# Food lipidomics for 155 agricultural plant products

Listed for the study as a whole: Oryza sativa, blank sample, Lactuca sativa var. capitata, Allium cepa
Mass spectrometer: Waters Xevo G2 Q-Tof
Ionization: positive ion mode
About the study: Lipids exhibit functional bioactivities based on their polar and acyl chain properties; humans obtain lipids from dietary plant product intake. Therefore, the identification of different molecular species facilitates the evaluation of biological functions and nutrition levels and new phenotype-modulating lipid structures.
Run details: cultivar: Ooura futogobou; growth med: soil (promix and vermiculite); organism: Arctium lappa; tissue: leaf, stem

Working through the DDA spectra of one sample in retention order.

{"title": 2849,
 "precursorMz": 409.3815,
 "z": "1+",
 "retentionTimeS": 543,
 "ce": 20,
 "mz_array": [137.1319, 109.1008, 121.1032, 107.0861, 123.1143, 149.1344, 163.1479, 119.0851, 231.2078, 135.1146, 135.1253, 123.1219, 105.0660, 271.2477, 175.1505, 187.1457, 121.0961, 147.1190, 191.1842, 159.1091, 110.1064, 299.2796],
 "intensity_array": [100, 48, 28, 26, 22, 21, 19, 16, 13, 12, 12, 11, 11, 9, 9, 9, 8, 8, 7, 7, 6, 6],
 "annotation": ["C10H17+", "C8H13+", "", "C8H11+", "", "", "C12H19+", "C9H11+", "", "", "", "", "", "", "", "", "", "", "", "", "", ""]}
Call: Ion formula C30H49+; adduct and structure open.

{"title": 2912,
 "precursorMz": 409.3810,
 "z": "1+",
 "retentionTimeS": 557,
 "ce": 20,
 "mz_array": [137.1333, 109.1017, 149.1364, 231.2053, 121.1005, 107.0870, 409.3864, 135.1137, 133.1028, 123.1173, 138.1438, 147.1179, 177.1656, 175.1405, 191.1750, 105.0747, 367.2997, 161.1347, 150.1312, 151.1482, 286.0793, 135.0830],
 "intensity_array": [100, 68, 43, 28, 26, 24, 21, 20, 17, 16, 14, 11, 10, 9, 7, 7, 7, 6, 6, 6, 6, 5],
 "annotation": ["C10H17+", "C8H13+", "", "", "C9H13+", "", "precursor", "", "", "C9H15+", "", "C11H15+", "", "", "", "", "", "", "", "C11H19+", "", ""]}
Call: Ion formula C30H49+; adduct and structure open.

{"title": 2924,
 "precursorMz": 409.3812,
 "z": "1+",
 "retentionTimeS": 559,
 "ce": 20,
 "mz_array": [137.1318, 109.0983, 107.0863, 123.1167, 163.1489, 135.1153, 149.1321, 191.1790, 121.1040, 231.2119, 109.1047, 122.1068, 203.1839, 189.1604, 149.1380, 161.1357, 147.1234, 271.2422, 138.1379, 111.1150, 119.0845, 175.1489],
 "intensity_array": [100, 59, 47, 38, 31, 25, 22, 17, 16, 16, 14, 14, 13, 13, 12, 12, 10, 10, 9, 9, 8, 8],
 "annotation": ["C10H17+", "", "C8H11+", "C9H15+", "C12H19+", "", "C11H17+", "C14H23+", "", "C17H27+ (C13H22 lost)", "", "", "", "", "", "", "", "C20H31+ (C10H18 lost)", "", "", "C9H11+", "C13H19+"]}
Call: Ion formula C30H49+; adduct and structure open.

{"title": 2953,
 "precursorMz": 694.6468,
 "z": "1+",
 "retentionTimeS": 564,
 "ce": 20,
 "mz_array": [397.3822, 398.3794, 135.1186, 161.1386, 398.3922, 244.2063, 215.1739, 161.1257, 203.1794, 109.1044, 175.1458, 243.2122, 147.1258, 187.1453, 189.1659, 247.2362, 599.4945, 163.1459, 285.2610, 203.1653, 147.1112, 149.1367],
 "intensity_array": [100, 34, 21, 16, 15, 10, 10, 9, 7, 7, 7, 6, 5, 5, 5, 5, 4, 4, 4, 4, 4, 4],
 "annotation": ["C29H49+", "C28H48N+", "", "", "C29H50+•", "C17H26N+", "", "", "C15H23+", "", "", "C18H27+", "", "", "", "", "", "", "", "", "", ""]}
Call: Ion formula C47H84NO2+; adduct and structure open. Likely class: Steroids and steroid derivatives.

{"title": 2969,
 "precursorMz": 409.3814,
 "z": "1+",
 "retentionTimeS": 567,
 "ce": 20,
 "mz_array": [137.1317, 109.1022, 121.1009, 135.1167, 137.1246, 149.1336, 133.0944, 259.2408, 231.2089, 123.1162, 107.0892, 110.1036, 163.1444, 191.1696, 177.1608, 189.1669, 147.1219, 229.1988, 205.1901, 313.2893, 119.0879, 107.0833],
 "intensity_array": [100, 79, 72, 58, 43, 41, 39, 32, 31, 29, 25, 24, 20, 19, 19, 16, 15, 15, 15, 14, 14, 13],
 "annotation": ["C10H17+", "C8H13+", "C9H13+", "C10H15+", "", "C11H17+", "", "C19H31+ (C11H18 lost)", "", "C9H15+", "", "", "", "", "", "", "", "", "", "C23H37+ (C7H12 lost)", "", ""]}
Call: Ion formula C30H49+; adduct and structure open.
